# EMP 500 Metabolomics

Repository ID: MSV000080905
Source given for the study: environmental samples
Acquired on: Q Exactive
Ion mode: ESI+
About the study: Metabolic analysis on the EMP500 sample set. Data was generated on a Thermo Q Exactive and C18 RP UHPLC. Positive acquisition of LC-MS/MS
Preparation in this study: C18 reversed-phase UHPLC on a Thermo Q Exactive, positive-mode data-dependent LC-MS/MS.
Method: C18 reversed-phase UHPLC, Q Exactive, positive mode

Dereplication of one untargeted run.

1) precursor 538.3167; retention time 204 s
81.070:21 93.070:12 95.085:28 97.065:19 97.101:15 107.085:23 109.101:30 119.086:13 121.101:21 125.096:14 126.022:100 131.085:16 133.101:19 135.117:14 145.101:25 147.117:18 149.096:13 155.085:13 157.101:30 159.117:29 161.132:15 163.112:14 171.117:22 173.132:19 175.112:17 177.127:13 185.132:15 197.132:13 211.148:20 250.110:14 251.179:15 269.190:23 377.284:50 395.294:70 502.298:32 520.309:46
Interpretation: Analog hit: a known compound | CC(CCC(=O)NCCS(=O)(=O)O)C1CCC2C3C=CC4CC(=O)CCC4(C)C3CC(O)C12C | [M+H]+ | delta +42.0470 | +C3H6. Ion C29H48NO6S+, neutral C29H47NO6S. The link is tentative.
Peak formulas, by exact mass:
520.309 C29H46NO5S+ (loss of H2O)
502.298 C29H44NO4S+ (loss of 2 H2O)
395.294 C27H39O2+
377.284 C27H37O+
269.190 C19H25O+
251.179 C19H23+
250.110 C10H20NO4S+
211.148 C16H19+
197.132 C15H17+
185.132 C14H17+
175.112 C12H15O+
173.132 C13H17+
171.117 C13H15+
161.132 C12H17+
159.117 C12H15+
157.101 C12H13+
149.096 C10H13O+
147.117 C11H15+
145.101 C11H13+
135.117 C10H15+
133.101 C10H13+
126.022 C2H8NO3S+
125.096 C8H13O+
121.101 C9H13+
119.086 C9H11+
109.101 C8H13+
107.085 C8H11+
95.085 C7H11+
93.070 C7H9+
81.070 C6H9+

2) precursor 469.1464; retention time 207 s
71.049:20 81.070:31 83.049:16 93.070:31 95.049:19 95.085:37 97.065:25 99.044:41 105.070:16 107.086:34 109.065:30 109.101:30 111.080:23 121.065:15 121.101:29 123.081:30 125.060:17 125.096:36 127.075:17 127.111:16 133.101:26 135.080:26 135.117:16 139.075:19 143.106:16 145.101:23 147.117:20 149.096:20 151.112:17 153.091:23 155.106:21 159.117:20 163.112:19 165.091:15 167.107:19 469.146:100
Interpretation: C23H26NaO9+; most likely C23H26O9 as [M+Na]+. No structure assigned. This ion alone may not settle the call.
Peak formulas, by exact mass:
469.146 precursor
167.107 C10H15O2+
165.091 C10H13O2+
163.112 C11H15O+
159.117 C12H15+
155.106 C9H15O2+
153.091 C9H13O2+
151.112 C10H15O+
149.096 C10H13O+
147.117 C11H15+
145.101 C11H13+
143.106 C8H15O2+
139.075 C8H11O2+
135.117 C10H15+
135.080 C9H11O+
133.101 C10H13+
127.111 C8H15O+
127.075 C7H11O2+
125.096 C8H13O+
125.060 C7H9O2+
123.081 C8H11O+
121.101 C9H13+
121.065 C8H9O+
111.080 C7H11O+
109.101 C8H13+
109.065 C7H9O+
107.086 C8H11+
105.070 C8H9+
99.044 C5H7O2+
97.065 C6H9O+
95.085 C7H11+
95.049 C6H7O+
93.070 C7H9+
83.049 C5H7O+
81.070 C6H9+
71.049 C4H7O+

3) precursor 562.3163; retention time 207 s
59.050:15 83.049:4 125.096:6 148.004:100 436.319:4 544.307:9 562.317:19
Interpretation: C29H49NNaO6S+; most likely C29H49NO6S as [M+Na]+. No structure assigned. Class: Steroids and steroid derivatives.
Peak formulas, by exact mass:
562.317 precursor
544.307 C29H47NNaO5S+ (loss of H2O)
436.319 C27H43NNaO2+
125.096 C8H13O+
83.049 C5H7O+
59.050 C3H7O+
Possible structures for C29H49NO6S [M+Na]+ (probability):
0.06 CCC1C(=O)C2C3CCC(C(C)CC(C)C(=O)NCCS(=O)(=O)O)C3(C)CCC2C2(C)CCC(O)CC12
0.04 CC(CCCC(C)C1CCC2C3C(O)CC4CC(=O)CCC4(C)C3CCC12C)C(=O)NCCS(=O)(=O)O (in silico)
0.90 none of these

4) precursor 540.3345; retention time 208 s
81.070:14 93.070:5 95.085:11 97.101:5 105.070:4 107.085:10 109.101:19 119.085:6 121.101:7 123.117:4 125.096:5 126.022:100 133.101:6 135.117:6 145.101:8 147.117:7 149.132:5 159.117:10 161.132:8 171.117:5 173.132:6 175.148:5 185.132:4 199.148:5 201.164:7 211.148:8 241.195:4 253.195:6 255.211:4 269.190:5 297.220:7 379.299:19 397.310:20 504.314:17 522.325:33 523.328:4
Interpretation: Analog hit: taurohyocholic acid | CC(CCC(=O)NCCS(=O)(=O)O)C1CCC2C3C(O)C(O)C4CC(O)CCC4(C)C3CCC12C | [M+H-H2O]+ | delta +42.0470 | +C3H6. Ion formula C29H50NO6S+. The link is tentative.
Peak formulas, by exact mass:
522.325 C29H48NO5S+ (loss of H2O)
504.314 C29H46NO4S+ (loss of 2 H2O)
397.310 C27H41O2+
379.299 C27H39O+
269.190 C19H25O+
255.211 C19H27+
253.195 C19H25+
241.195 C18H25+
211.148 C16H19+
201.164 C15H21+
199.148 C15H19+
185.132 C14H17+
175.148 C13H19+
173.132 C13H17+
161.132 C12H17+
159.117 C12H15+
149.132 C11H17+
147.117 C11H15+
145.101 C11H13+
135.117 C10H15+
133.101 C10H13+
126.022 C2H8NO3S+
123.117 C9H15+
121.101 C9H13+
119.085 C9H11+
109.101 C8H13+
105.070 C8H9+
97.101 C7H13+
95.085 C7H11+
81.070 C6H9+

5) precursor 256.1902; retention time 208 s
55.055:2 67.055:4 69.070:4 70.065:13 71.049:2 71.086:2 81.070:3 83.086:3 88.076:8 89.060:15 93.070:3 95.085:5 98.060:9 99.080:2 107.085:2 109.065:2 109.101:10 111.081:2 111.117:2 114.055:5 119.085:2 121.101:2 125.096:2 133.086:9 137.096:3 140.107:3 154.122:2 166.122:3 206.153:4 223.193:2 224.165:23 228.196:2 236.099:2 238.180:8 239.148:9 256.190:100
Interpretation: The ion is C14H26NO3+.
Peak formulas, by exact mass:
256.190 precursor
238.180 C14H24NO2+ (loss of H2O)
228.196 C13H26NO2+ (loss of CO)
224.165 C13H22NO2+ (loss of CH4O)
206.153 C13H20NO+ (loss of CH6O2)
166.122 C10H16NO+ (loss of C4H10O2)
154.122 C9H16NO+
140.107 C8H14NO+
137.096 C9H13O+
125.096 C8H13O+
121.101 C9H13+
119.085 C9H11+
114.055 C5H8NO2+
111.117 C8H15+
111.081 C7H11O+
109.101 C8H13+
109.065 C7H9O+
107.085 C8H11+
99.080 C6H11O+
98.060 C5H8NO+
95.085 C7H11+
93.070 C7H9+
88.076 C4H10NO+
83.086 C6H11+
81.070 C6H9+
71.086 C5H11+
71.049 C4H7O+
70.065 C4H8N+
69.070 C5H9+
67.055 C5H7+
55.055 C4H7+

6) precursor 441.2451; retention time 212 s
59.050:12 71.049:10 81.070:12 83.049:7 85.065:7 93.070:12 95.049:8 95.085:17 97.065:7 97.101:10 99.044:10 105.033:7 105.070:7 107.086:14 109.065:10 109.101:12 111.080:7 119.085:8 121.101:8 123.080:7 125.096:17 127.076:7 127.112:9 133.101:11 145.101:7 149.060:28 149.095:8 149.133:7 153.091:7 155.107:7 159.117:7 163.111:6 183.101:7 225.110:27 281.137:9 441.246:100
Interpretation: C21H38NaO8+; most likely C21H38O8 as [M+Na]+. No structure assigned.
Peak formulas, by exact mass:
441.246 precursor
281.137 C13H22NaO5+
225.110 C10H18NaO4+
183.101 C10H15O3+
163.111 C11H15O+
159.117 C12H15+
155.107 C9H15O2+
153.091 C9H13O2+
149.133 C11H17+
149.095 C10H13O+
149.060 C9H9O2+
145.101 C11H13+
133.101 C10H13+
127.112 C8H15O+
127.076 C7H11O2+
125.096 C8H13O+
123.080 C8H11O+
121.101 C9H13+
119.085 C9H11+
111.080 C7H11O+
109.101 C8H13+
109.065 C7H9O+
107.086 C8H11+
105.070 C8H9+
105.033 C7H5O+
99.044 C5H7O2+
97.101 C7H13+
97.065 C6H9O+
95.085 C7H11+
95.049 C6H7O+
93.070 C7H9+
85.065 C5H9O+
83.049 C5H7O+
81.070 C6H9+
71.049 C4H7O+
59.050 C3H7O+

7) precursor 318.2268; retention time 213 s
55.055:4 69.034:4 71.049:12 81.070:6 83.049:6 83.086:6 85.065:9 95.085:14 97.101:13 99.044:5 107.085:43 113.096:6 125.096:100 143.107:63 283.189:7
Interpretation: C16H32NO5+; most likely C16H28O5 as [M+NH4]+. No structure assigned.
Peak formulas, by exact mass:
283.189 C16H27O4+ (loss of H2O + NH3)
143.107 C8H15O2+
125.096 C8H13O+
113.096 C7H13O+
107.085 C8H11+
99.044 C5H7O2+
97.101 C7H13+
95.085 C7H11+
85.065 C5H9O+
83.086 C6H11+
83.049 C5H7O+
81.070 C6H9+
71.049 C4H7O+
69.034 C4H5O+
55.055 C4H7+

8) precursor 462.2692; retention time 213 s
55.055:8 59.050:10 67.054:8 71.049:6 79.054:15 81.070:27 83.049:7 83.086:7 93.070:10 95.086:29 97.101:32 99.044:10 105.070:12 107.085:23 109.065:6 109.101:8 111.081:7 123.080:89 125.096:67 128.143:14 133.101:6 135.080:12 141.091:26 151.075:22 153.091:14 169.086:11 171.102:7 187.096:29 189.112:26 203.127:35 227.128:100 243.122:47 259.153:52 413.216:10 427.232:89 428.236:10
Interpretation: C22H40NO9+; most likely C22H36O9 as [M+NH4]+. No structure assigned.
Peak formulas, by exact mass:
427.232 C22H35O8+ (loss of H2O + NH3)
413.216 C21H33O8+ (loss of CH7NO)
259.153 C13H23O5+
243.122 C12H19O5+
227.128 C12H19O4+
203.127 C10H19O4+
189.112 C9H17O4+
187.096 C9H15O4+
171.102 C9H15O3+
169.086 C9H13O3+
153.091 C9H13O2+
151.075 C9H11O2+
141.091 C8H13O2+
135.080 C9H11O+
133.101 C10H13+
125.096 C8H13O+
123.080 C8H11O+
111.081 C7H11O+
109.101 C8H13+
109.065 C7H9O+
107.085 C8H11+
105.070 C8H9+
99.044 C5H7O2+
97.101 C7H13+
95.086 C7H11+
93.070 C7H9+
83.086 C6H11+
83.049 C5H7O+
81.070 C6H9+
79.054 C6H7+
71.049 C4H7O+
67.054 C5H7+
59.050 C3H7O+
55.055 C4H7+

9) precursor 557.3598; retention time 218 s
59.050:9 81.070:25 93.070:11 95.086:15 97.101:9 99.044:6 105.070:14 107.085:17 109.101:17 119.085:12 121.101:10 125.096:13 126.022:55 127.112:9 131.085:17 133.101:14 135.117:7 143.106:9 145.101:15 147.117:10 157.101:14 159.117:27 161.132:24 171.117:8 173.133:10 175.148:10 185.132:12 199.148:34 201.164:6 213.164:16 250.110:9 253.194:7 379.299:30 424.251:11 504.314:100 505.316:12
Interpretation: C29H53N2O6S+; most likely C29H49NO6S as [M+NH4]+. No structure assigned.
Peak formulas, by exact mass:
504.314 C29H46NO4S+ (loss of 2 H2O + NH3)
424.251 C23H38NO4S+
253.194 C19H25+
250.110 C10H20NO4S+
213.164 C16H21+
201.164 C15H21+
199.148 C15H19+
185.132 C14H17+
175.148 C13H19+
173.133 C13H17+
171.117 C13H15+
161.132 C12H17+
159.117 C12H15+
157.101 C12H13+
147.117 C11H15+
145.101 C11H13+
143.106 C8H15O2+
135.117 C10H15+
133.101 C10H13+
131.085 C10H11+
127.112 C8H15O+
126.022 C2H8NO3S+
125.096 C8H13O+
121.101 C9H13+
119.085 C9H11+
109.101 C8H13+
107.085 C8H11+
105.070 C8H9+
99.044 C5H7O2+
97.101 C7H13+
95.086 C7H11+
93.070 C7H9+
81.070 C6H9+
59.050 C3H7O+

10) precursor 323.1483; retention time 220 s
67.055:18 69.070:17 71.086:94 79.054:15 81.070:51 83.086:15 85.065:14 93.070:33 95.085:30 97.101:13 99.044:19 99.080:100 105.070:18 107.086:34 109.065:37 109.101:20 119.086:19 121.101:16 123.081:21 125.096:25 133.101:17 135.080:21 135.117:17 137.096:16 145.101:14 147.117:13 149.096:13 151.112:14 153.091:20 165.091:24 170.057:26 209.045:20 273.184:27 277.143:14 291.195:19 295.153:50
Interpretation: The ion is C17H23O6+.
Peak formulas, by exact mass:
295.153 C16H23O5+ (loss of CO)
277.143 C16H21O4+ (loss of CH2O2)
209.045 C10H9O5+
170.057 C8H10O4+•
165.091 C10H13O2+
153.091 C9H13O2+
151.112 C10H15O+
149.096 C10H13O+
147.117 C11H15+
145.101 C11H13+
137.096 C9H13O+
135.117 C10H15+
135.080 C9H11O+
133.101 C10H13+
125.096 C8H13O+
123.081 C8H11O+
121.101 C9H13+
119.086 C9H11+
109.101 C8H13+
109.065 C7H9O+
107.086 C8H11+
105.070 C8H9+
99.080 C6H11O+
99.044 C5H7O2+
97.101 C7H13+
95.085 C7H11+
93.070 C7H9+
85.065 C5H9O+
83.086 C6H11+
81.070 C6H9+
79.054 C6H7+
71.086 C5H11+
69.070 C5H9+
67.055 C5H7+

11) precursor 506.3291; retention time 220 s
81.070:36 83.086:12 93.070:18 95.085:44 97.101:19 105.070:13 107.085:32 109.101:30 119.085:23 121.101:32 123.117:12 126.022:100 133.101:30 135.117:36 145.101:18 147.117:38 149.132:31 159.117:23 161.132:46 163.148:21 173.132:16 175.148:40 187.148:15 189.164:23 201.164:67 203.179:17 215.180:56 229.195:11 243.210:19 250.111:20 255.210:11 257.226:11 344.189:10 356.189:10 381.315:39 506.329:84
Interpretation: The ion is C29H48NO4S+.
Peak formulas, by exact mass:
506.329 precursor
381.315 C27H41O+
356.189 C18H30NO4S+
344.189 C17H30NO4S+
257.226 C19H29+
255.210 C19H27+
250.111 C10H20NO4S+
243.210 C18H27+
229.195 C17H25+
215.180 C16H23+
203.179 C15H23+
201.164 C15H21+
189.164 C14H21+
187.148 C14H19+
175.148 C13H19+
173.132 C13H17+
163.148 C12H19+
161.132 C12H17+
159.117 C12H15+
149.132 C11H17+
147.117 C11H15+
145.101 C11H13+
135.117 C10H15+
133.101 C10H13+
126.022 C2H8NO3S+
123.117 C9H15+
121.101 C9H13+
119.085 C9H11+
109.101 C8H13+
107.085 C8H11+
105.070 C8H9+
97.101 C7H13+
95.085 C7H11+
93.070 C7H9+
83.086 C6H11+
81.070 C6H9+

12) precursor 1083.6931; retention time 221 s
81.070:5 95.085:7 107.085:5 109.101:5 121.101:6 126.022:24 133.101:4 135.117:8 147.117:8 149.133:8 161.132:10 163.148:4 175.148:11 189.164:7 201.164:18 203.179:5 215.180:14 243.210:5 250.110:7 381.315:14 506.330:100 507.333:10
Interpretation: The ion is C58H103N2O12S2+. This ion alone may not settle the call.
Peak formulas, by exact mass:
381.315 C27H41O+
250.110 C10H20NO4S+
243.210 C18H27+
215.180 C16H23+
203.179 C15H23+
201.164 C15H21+
189.164 C14H21+
175.148 C13H19+
163.148 C12H19+
161.132 C12H17+
149.133 C11H17+
147.117 C11H15+
135.117 C10H15+
133.101 C10H13+
126.022 C2H8NO3S+
121.101 C9H13+
109.101 C8H13+
107.085 C8H11+
95.085 C7H11+
81.070 C6H9+

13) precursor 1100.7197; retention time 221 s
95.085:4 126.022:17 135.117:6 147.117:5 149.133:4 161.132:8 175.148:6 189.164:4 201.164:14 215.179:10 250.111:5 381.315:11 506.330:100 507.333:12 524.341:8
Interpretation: The ion is C58H106N3O12S2+. This ion alone may not settle the call.
Peak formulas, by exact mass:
506.330 C29H48NO4S+
381.315 C27H41O+
250.111 C10H20NO4S+
215.179 C16H23+
201.164 C15H21+
189.164 C14H21+
175.148 C13H19+
161.132 C12H17+
149.133 C11H17+
147.117 C11H15+
135.117 C10H15+
126.022 C2H8NO3S+
95.085 C7H11+

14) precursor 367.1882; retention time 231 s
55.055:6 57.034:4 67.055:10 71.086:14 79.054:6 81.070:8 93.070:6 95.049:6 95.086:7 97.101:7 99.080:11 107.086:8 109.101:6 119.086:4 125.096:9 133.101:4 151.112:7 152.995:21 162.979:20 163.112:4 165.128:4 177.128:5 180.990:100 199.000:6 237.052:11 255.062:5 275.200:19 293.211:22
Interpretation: C16H32O7P+; most likely C16H31O7P as [M+H]+. No structure assigned.
Peak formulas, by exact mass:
255.062 C8H16O7P+
237.052 C8H14O6P+
199.000 C4H8O7P+
180.990 C4H6O6P+
177.128 C12H17O+
165.128 C11H17O+
163.112 C11H15O+
162.979 C4H4O5P+
152.995 C3H6O5P+
151.112 C10H15O+
133.101 C10H13+
125.096 C8H13O+
119.086 C9H11+
109.101 C8H13+
107.086 C8H11+
99.080 C6H11O+
97.101 C7H13+
95.086 C7H11+
95.049 C6H7O+
93.070 C7H9+
81.070 C6H9+
79.054 C6H7+
71.086 C5H11+
67.055 C5H7+
57.034 C3H5O+
55.055 C4H7+

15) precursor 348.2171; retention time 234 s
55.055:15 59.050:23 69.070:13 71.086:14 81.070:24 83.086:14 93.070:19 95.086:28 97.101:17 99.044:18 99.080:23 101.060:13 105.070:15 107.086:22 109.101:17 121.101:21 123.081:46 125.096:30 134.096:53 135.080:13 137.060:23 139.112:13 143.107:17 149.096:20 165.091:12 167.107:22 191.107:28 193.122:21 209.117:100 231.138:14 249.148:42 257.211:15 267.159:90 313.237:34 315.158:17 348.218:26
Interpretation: Tentative composition C20H30NO4+.
Peak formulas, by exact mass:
348.218 precursor
267.159 C15H23O4+ (loss of C5H7N)
249.148 C15H21O3+ (loss of C5H9NO)
231.138 C15H19O2+
209.117 C12H17O3+
193.122 C12H17O2+
191.107 C12H15O2+
167.107 C10H15O2+
165.091 C10H13O2+
149.096 C10H13O+
143.107 C8H15O2+
139.112 C9H15O+
137.060 C8H9O2+
135.080 C9H11O+
134.096 C9H12N+
125.096 C8H13O+
123.081 C8H11O+
121.101 C9H13+
109.101 C8H13+
107.086 C8H11+
105.070 C8H9+
101.060 C5H9O2+
99.080 C6H11O+
99.044 C5H7O2+
97.101 C7H13+
95.086 C7H11+
93.070 C7H9+
83.086 C6H11+
81.070 C6H9+
71.086 C5H11+
69.070 C5H9+
59.050 C3H7O+
55.055 C4H7+

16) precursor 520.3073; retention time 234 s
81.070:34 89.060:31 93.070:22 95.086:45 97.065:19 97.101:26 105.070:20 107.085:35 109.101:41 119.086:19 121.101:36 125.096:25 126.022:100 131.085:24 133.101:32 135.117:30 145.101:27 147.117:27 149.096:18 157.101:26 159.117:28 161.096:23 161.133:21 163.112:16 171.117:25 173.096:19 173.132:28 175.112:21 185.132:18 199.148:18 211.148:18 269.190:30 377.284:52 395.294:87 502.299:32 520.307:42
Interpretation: Tentative composition C29H46NO5S+.
Peak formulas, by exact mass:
520.307 precursor
502.299 C29H44NO4S+ (loss of H2O)
395.294 C27H39O2+
377.284 C27H37O+
269.190 C19H25O+
211.148 C16H19+
199.148 C15H19+
185.132 C14H17+
175.112 C12H15O+
173.132 C13H17+
173.096 C12H13O+
171.117 C13H15+
163.112 C11H15O+
161.133 C12H17+
161.096 C11H13O+
159.117 C12H15+
157.101 C12H13+
149.096 C10H13O+
147.117 C11H15+
145.101 C11H13+
135.117 C10H15+
133.101 C10H13+
131.085 C10H11+
126.022 C2H8NO3S+
125.096 C8H13O+
121.101 C9H13+
119.086 C9H11+
109.101 C8H13+
107.085 C8H11+
105.070 C8H9+
97.101 C7H13+
97.065 C6H9O+
95.086 C7H11+
93.070 C7H9+
81.070 C6H9+

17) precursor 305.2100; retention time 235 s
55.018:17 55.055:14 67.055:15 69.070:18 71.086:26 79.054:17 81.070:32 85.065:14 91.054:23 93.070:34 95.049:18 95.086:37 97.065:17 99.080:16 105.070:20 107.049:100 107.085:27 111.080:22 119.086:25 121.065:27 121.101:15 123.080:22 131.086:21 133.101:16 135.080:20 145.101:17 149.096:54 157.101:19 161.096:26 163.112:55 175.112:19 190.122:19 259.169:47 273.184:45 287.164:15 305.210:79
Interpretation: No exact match. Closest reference: FA 18:3;O2 ([M+H-H2O]+ 293.2111), shifted by +12.0000 (+C). That gives C19H29O3+. The scaffold is a hypothesis.
Peak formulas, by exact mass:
305.210 precursor
175.112 C12H15O+
163.112 C11H15O+
161.096 C11H13O+
157.101 C12H13+
149.096 C10H13O+
145.101 C11H13+
135.080 C9H11O+
133.101 C10H13+
131.086 C10H11+
123.080 C8H11O+
121.101 C9H13+
121.065 C8H9O+
119.086 C9H11+
111.080 C7H11O+
107.085 C8H11+
107.049 C7H7O+
105.070 C8H9+
99.080 C6H11O+
97.065 C6H9O+
95.086 C7H11+
95.049 C6H7O+
93.070 C7H9+
91.054 C7H7+
81.070 C6H9+
79.054 C6H7+
71.086 C5H11+
69.070 C5H9+
67.055 C5H7+
55.055 C4H7+
55.018 C3H3O+

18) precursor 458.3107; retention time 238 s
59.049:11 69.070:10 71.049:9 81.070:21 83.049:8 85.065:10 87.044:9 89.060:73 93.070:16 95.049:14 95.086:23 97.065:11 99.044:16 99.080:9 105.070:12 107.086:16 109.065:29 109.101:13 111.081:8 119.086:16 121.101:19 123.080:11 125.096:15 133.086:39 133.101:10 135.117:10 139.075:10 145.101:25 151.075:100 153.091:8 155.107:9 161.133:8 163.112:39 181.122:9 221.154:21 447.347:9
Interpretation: C24H44NO7+; most likely C24H40O7 as [M+NH4]+. No structure assigned.
Peak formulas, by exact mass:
221.154 C14H21O2+
181.122 C11H17O2+
163.112 C11H15O+
161.133 C12H17+
155.107 C9H15O2+
153.091 C9H13O2+
151.075 C9H11O2+
145.101 C11H13+
139.075 C8H11O2+
135.117 C10H15+
133.101 C10H13+
125.096 C8H13O+
123.080 C8H11O+
121.101 C9H13+
119.086 C9H11+
111.081 C7H11O+
109.101 C8H13+
109.065 C7H9O+
107.086 C8H11+
105.070 C8H9+
99.080 C6H11O+
99.044 C5H7O2+
97.065 C6H9O+
95.086 C7H11+
95.049 C6H7O+
93.070 C7H9+
87.044 C4H7O2+
85.065 C5H9O+
83.049 C5H7O+
81.070 C6H9+
71.049 C4H7O+
69.070 C5H9+
59.049 C3H7O+
